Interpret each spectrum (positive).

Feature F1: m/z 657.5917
81.9949 49
105.0697 999 "C8H9+"
117.0611 46
117.0695 71 "C9H9+"
128.1482 43
131.0855 200 "C10H11+"
227.1995 61 "C14H27O2+"
358.3104 927 "C24H40NO+"
359.3145 67
367.2949 52 "C21H39N2O3+"
375.3372 322 "C24H43N2O+"
384.3260 454 "C26H42NO+"
401.3527 302 "C26H45N2O+"
562.0279 60
639.5837 97 "C42H75N2O2+"
641.0667 55
Annotation?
Ion formula probably C42H77N2O3+. Confidence 0.65. Eluted at 647 s.

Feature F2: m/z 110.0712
69.0450 94 "C3H5N2+"
70.0654 26 "C4H8N+"
83.0604 14 "C4H7N2+"
87.0041 6
93.0447 30 "C5H5N2+"
110.0713 999 "C5H8N3+ (precursor)"
What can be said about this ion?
Ion formula C5H8N3+; adduct and structure open. Confidence 1.00. Eluted at 766 s.

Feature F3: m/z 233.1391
59.0609 224 "C2H7N2+"
91.9283 85
109.0757 236 "C6H9N2+"
124.0869 125 "C6H10N3+"
135.0920 77 "C8H11N2+"
150.1020 102 "C8H12N3+"
174.1027 573 "C10H12N3+"
175.0856 88 "C10H11N2O+"
175.1232 83 "C11H15N2+"
190.0967 96 "C10H12N3O+"
191.0920 78 "C9H11N4O+"
191.1293 309 "C10H15N4+"
192.1134 229 "C10H14N3O+"
192.1500 89
215.0935 76
215.1300 74 "C12H15N4+"
216.1124 90 "C12H14N3O+"
233.1398 999 "C12H17N4O+ (precursor)"
Best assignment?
Ion formula probably C12H17N4O+. Confidence 0.80. Eluted at 764 s.

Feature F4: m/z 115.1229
56.0499 201 "C3H6N+"
59.0608 202 "C2H7N2+"
60.0448 44
70.0653 92 "C4H8N+"
73.0763 999 "C3H9N2+"
74.0602 95
74.0966 153 "C4H12N+"
115.1229 326 "C6H15N2+ (precursor)"
Identity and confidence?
Ion C6H15N2+, likely [M+H]+ of C6H14N2; structure open. Likely class: Organonitrogen compounds. Confidence 0.94. Eluted at 763 s.
Possible structures for C6H14N2 [M+H]+ (probability): dipropyldiazene, CCCN=NCCC (0.06); di(propan-2-yl)diazene, CC(C)N=NC(C)C (0.04); 1,2-Cyclohexanediamine, NC1CCCCC1N (0.03); not listed (0.87)

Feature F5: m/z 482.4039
57.0704 282 "C4H9+"
60.0691 52
71.0857 168 "C5H11+"
85.1012 92 "C6H13+"
85.8702 65
89.0597 999
90.9766 96
103.0292 68
121.0989 68
133.0861 588
177.1119 114
227.2002 324 "C14H27O2+"
283.1757 265 "C12H27O7+"
Which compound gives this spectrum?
Ion C25H56NO7+, likely [M+NH4]+ of C25H52O7; structure open. Confidence 0.95. Eluted at 513 s.
Possible structures for C25H52O7 [M+NH4]+ (probability): CCCCCCCCCCCCCOCCOCCOCCOCCOCCOCCO (0.30); CC(C)CCCCCCCCCCOCCOCCOCCOCCOCCOCCO (0.11); not listed (0.59)

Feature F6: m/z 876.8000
57.0704 401 "C4H9+"
67.0545 382 "C5H7+"
69.0703 450 "C5H9+"
71.0858 262 "C5H11+"
81.0700 656 "C6H9+"
83.0856 324 "C6H11+"
95.0854 784 "C7H11+"
97.1012 273 "C7H13+"
107.0853 87 "C8H11+"
109.1012 299 "C8H13+"
121.1011 292 "C9H13+"
135.1168 255 "C10H15+"
265.2526 85 "C18H33O+"
447.3488 82
577.5173 999 "C37H69O4+"
578.5264 90
603.5372 414 "C39H71O4+"
604.5377 95
Identity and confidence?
Lipid: TG 52:2 (C55H102O6, [M+NH4]+). Eluted at 758 s.

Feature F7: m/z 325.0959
56.8901 55
68.0499 60 "C4H6N+"
108.0444 356 "C6H6NO+"
142.0613 417 "C5H8N3O2+"
156.0114 999 "C6H6NO2S+"
170.0921 299 "C7H12N3O2+"
233.8999 122
238.8812 71
245.0096 62
261.8941 135
297.0635 142
325.0959 957 "C13H17N4O4S+ (precursor)"
Which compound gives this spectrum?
Ion C13H17N4O4S+, likely [M+H]+ of C13H16N4O4S; structure open. Confidence 0.97. Eluted at 330 s.
Possible structures for C13H16N4O4S [M+H]+ (probability): CCOc1nc(NS(=O)(=O)c2ccc(N)cc2)cc(OC)n1 (in silico) (0.09); CCOc1cc(NS(=O)(=O)c2ccc(N)cc2)nc(OC)n1 (in silico) (0.05); CCOc1cc(OC)nc(NS(=O)(=O)c2ccc(N)cc2)n1 (in silico) (0.03); not listed (0.83)

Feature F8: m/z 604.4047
57.0702 65 "C4H9+"
71.0859 147 "C5H11+"
83.9335 63
85.1010 119 "C6H13+"
87.0442 546 "C4H7O2+"
89.0595 150 "C4H9O2+"
103.0389 999 "C4H7O3+"
117.0911 57 "C6H13O2+"
120.9162 56
121.0640 74 "C8H9O+"
131.0702 106 "C6H11O3+"
133.0862 100 "C6H13O3+"
153.9197 67
165.0908 96 "C10H13O2+"
291.2305 149 "C19H31O2+"
529.1138 71
What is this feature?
Ion C31H58NO10+, likely [M+NH4]+ of C31H54O10; structure open. Likely class: Phenol ethers. Confidence 0.96. Eluted at 503 s.
Possible structures for C31H54O10 [M+NH4]+ (probability): CCCCCCCCCc1ccc(OCCOCCOCCOCCOCCOCCOCCOCC(=O)O)cc1 (0.50); CCC(C)CCC(CC)c1ccc(OCCOCCOCCOCCOCCOCCOCCOCC(=O)O)cc1 (0.07); not listed (0.43)

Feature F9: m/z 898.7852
55.0547 83 "C4H7+"
57.0703 62 "C4H9+"
67.0546 417 "C5H7+"
69.0702 214 "C5H9+"
81.0700 599 "C6H9+"
83.0857 114 "C6H11+"
93.0697 207 "C7H9+"
95.0854 595 "C7H11+"
107.0853 76 "C8H11+"
109.1012 330 "C8H13+"
121.1010 100 "C9H13+"
135.1164 70 "C10H15+"
263.2379 66 "C18H31O+"
525.4135 59 "C31H57O6+"
599.5024 416 "C39H67O4+"
600.5059 92
601.5173 999 "C39H69O4+"
602.5225 102
Identity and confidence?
Lipid: TG 54:5 (C57H100O6, [M+NH4]+). Eluted at 719 s.

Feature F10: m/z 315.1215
84.9597 108
105.0334 131 "C7H5O+"
149.0597 999 "C9H9O2+"
150.0631 84
194.9107 90
212.9220 131
224.9217 135
250.9007 101
268.9113 189
What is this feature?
Diethylene glycol dibenzoate, O=C(OCCOCCOC(=O)c1ccccc1)c1ccccc1 or a close isomer (C18H18O5, [M+H]+). Likely class: Benzene and substituted derivatives. Confidence 0.92. Eluted at 432 s.
Possible structures for C18H18O5 [M+H]+ (probability): Diethylene glycol dibenzoate, O=C(OCCOCCOC(=O)c1ccccc1)c1ccccc1 (0.43); not listed (0.57)

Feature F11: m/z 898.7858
55.0547 171 "C4H7+"
67.0545 757 "C5H7+"
69.0701 370 "C5H9+"
79.0545 159 "C6H7+"
81.0700 944 "C6H9+"
83.0856 399 "C6H11+"
91.0543 122 "C7H7+"
93.0698 367 "C7H9+"
95.0855 975 "C7H11+"
97.1011 160 "C7H13+"
107.0862 214 "C8H11+"
109.1012 403 "C8H13+"
121.1010 361 "C9H13+"
133.1012 119 "C10H13+"
135.1168 336 "C10H15+"
149.1325 123 "C11H17+"
599.5044 779 "C39H67O4+"
601.5190 999 "C39H69O4+"
Which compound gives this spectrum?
[M+NH4]+ of TG 54:5, C57H100O6 (rule-based lipid annotation). Eluted at 749 s.

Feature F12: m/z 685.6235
51.9818 39
54.9366 44
71.0676 35
105.0698 985 "C8H9+"
109.1017 53 "C8H13+"
111.1164 35
117.0701 84 "C9H9+"
122.0962 65 "C8H12N+"
131.0856 88 "C10H11+"
145.1007 57 "C11H13+"
248.0463 46
248.2944 41
384.3261 543 "C26H42NO+"
386.3411 999 "C26H44NO+"
401.3523 342 "C26H45N2O+"
403.3681 266 "C26H47N2O+"
404.3710 74
667.6154 173 "C44H79N2O2+"
What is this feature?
Ion C44H81N2O3+, likely [M+H]+ of C44H80N2O3; structure open. Likely class: Fatty Acyls. Confidence 0.83. Eluted at 673 s.
Possible structures for C44H80N2O3 [M+H]+ (probability): CCCCCCCCCCCCCCCCCC(=O)NCc1cccc(CNC(=O)CCCCCCCCCCC(O)CCCCCC)c1 (0.30); not listed (0.70)

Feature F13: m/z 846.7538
57.0704 445 "C4H9+"
67.0546 631 "C5H7+"
69.0700 537 "C5H9+"
71.0857 350 "C5H11+"
81.0700 781 "C6H9+"
83.0857 511 "C6H11+"
95.0855 909 "C7H11+"
97.1010 280 "C7H13+"
107.0854 234 "C8H11+"
109.1011 511 "C8H13+"
121.1012 378 "C9H13+"
123.1167 320 "C9H15+"
135.1167 282 "C10H15+"
547.4736 413 "C35H63O4+"
549.4863 999 "C35H65O4+"
573.4882 576 "C37H65O4+"
575.5025 532 "C37H67O4+"
601.5141 165
Which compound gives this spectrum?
triacylglycerol; TG 50:3; C53H96O6; [M+NH4]+. Eluted at 682 s.

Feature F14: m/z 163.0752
84.9599 156
100.0244 95
102.9700 33
105.0334 999 "C7H5O+"
106.0368 72
113.9636 36
116.9661 72
118.0349 33
120.9807 31
122.0711 40
131.9741 71
139.9820 76
140.0293 36
163.0763 248 "C10H11O2+ (precursor)"
Which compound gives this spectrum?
Ion formula C10H11O2+; adduct and structure open. Confidence 0.94. Eluted at 477 s.
Possible structures (probability): 3-hydroxypropyl benzoate, O=C(OCCCO)c1ccccc1 as [M+H-H2O]+ (0.05); Benzoylacetone, CC(=O)CC(=O)c1ccccc1 as [M+H]+ (0.05); Allyl benzoate, C=CCOC(=O)c1ccccc1 as [M+H]+ (0.04); not listed (0.86)

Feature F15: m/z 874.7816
57.0705 58 "C4H9+"
67.0545 78 "C5H7+"
69.0702 75 "C5H9+"
71.0860 82 "C5H11+"
81.0699 232 "C6H9+"
86.0966 74
95.0855 304 "C7H11+"
97.1013 69 "C7H13+"
109.1012 73 "C8H13+"
184.0731 999
263.8391 55
396.2627 53
443.7323 54
512.2273 65
535.2239 56
575.5013 77 "C37H67O4+"
577.5196 290 "C37H69O4+"
601.5194 198 "C39H69O4+"
Identity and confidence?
[M+NH4]+ of TG 52:3, C55H100O6 (rule-based lipid annotation). Eluted at 587 s.

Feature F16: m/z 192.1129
59.0609 125 "C2H7N2+"
109.0761 118 "C6H9N2+"
124.0870 57 "C6H10N3+"
133.0759 55 "C8H9N2+"
134.0708 46 "C7H8N3+"
148.0871 50 "C8H10N3+"
149.1067 51 "C9H13N2+"
150.1026 440 "C8H12N3+"
151.0867 127 "C8H11N2O+"
151.0976 148
151.1102 152 "C8H13N3+•"
151.1229 130
152.0818 45 "C7H10N3O+"
152.0943 50 "C8H12N2O+•"
174.1020 47 "C10H12N3+"
175.0859 109 "C10H11N2O+"
176.0816 48 "C9H10N3O+"
192.1121 999 "C10H14N3O+ (precursor)"
Which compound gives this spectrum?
Ion formula C10H14N3O+; adduct and structure open. Confidence 0.98. Eluted at 761 s.

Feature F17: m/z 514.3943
57.0703 102 "C4H9+"
71.0857 305 "C5H11+"
85.1011 93 "C6H13+"
89.0597 999 "C4H9O2+"
90.0628 54
91.9278 76
133.0856 481 "C6H13O3+"
146.1717 52
177.1123 111 "C8H17O4+"
178.8902 54
215.2014 60 "C13H27O2+"
235.7628 52
442.0695 62
497.3613 64
What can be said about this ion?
Ion C25H56NO9+, likely [M+NH4]+ of C25H52O9; structure open. Likely class: Organooxygen compounds. Confidence 0.94. Eluted at 430 s.
Possible structures for C25H52O9 [M+NH4]+ (probability): CCCCCCCCCOCCOCCOCCOCCOCCOCCOCCOCCO (0.46); CC(C)CCCCCCOCCOCCOCCOCCOCCOCCOCCOCCO (in silico) (0.03); not listed (0.51)

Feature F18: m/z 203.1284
117.9441 50
121.0758 126 "C7H9N2+"
122.0711 112 "C6H8N3+"
129.1459 77
145.0756 69 "C9H9N2+"
161.0826 76 "C8H9N4+"
162.1028 148 "C9H12N3+"
162.9062 110
167.0566 65
186.1022 120 "C11H12N3+"
187.0989 78
203.1292 999 "C11H15N4+ (precursor)"
What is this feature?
Ion formula C11H15N4+; adduct and structure open. Confidence 1.00. Eluted at 621 s.

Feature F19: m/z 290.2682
56.0499 38 "C3H6N+"
57.0704 28 "C4H9+"
58.0656 37 "C3H8N+"
71.0857 21 "C5H11+"
74.0603 65 "C3H8NO+"
85.1012 14
88.0757 71 "C4H10NO+"
118.0866 34 "C5H12NO2+"
122.0811 86 "C4H12NO3+"
237.9088 14
242.2478 405 "C15H32NO+"
243.2507 42
272.2583 26 "C16H34NO2+"
290.2684 999 "C16H36NO3+ (precursor)"
Identity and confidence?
Ion formula C16H36NO3+; adduct and structure open. Likely class: Organonitrogen compounds. Confidence 0.99. Eluted at 330 s.

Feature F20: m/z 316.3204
57.0703 61 "C4H9+"
80.9482 43
88.0758 132
106.0859 188
110.0708 31
207.8583 41
237.0461 38
316.3208 999 "C19H42NO2+ (precursor)"
Best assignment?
Ion formula C19H42NO2+; adduct and structure open. Confidence 0.99. Eluted at 614 s.

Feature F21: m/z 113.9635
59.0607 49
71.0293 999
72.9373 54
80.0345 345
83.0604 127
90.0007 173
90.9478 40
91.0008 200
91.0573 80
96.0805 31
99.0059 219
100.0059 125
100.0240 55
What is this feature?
Unassigned. Eluted at 494 s.

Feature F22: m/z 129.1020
57.0703 46 "C4H9+"
59.0608 145 "C2H7N2+"
60.0448 67 "C2H6NO+"
69.0702 47 "C5H9+"
70.0654 455 "C4H8N+"
74.0966 60 "C4H12N+"
87.0917 999 "C4H11N2+"
88.0757 162 "C4H10NO+"
129.1020 146 "C6H13N2O+ (precursor)"
Annotation?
Ion C6H13N2O+, likely [M+H]+ of C6H12N2O; structure open. Confidence 0.97. Eluted at 764 s.
Possible structures for C6H12N2O [M+H]+ (probability): N-butanimidoylacetamide, CCCC(=N)NC(C)=O (0.11); CCN=C(C)NC(C)=O (in silico) (0.03); not listed (0.86)

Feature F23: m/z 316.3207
57.0704 48 "C4H9+"
64.9778 9
70.0653 32
71.0857 39 "C5H11+"
85.1012 28 "C6H13+"
88.0757 120
106.0863 217
126.0637 9
155.8882 7
192.0212 7
298.3092 25 "C19H40NO+"
316.3208 999 "C19H42NO2+ (precursor)"
What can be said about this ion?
Ion formula C19H42NO2+; adduct and structure open. Confidence 1.00. Eluted at 765 s.

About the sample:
Instrument: Q Exactive
Study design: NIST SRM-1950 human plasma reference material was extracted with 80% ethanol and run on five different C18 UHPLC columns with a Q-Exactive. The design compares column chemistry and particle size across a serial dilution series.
Method: Luna 1.6 um C18 PS
Run type: blank
Project: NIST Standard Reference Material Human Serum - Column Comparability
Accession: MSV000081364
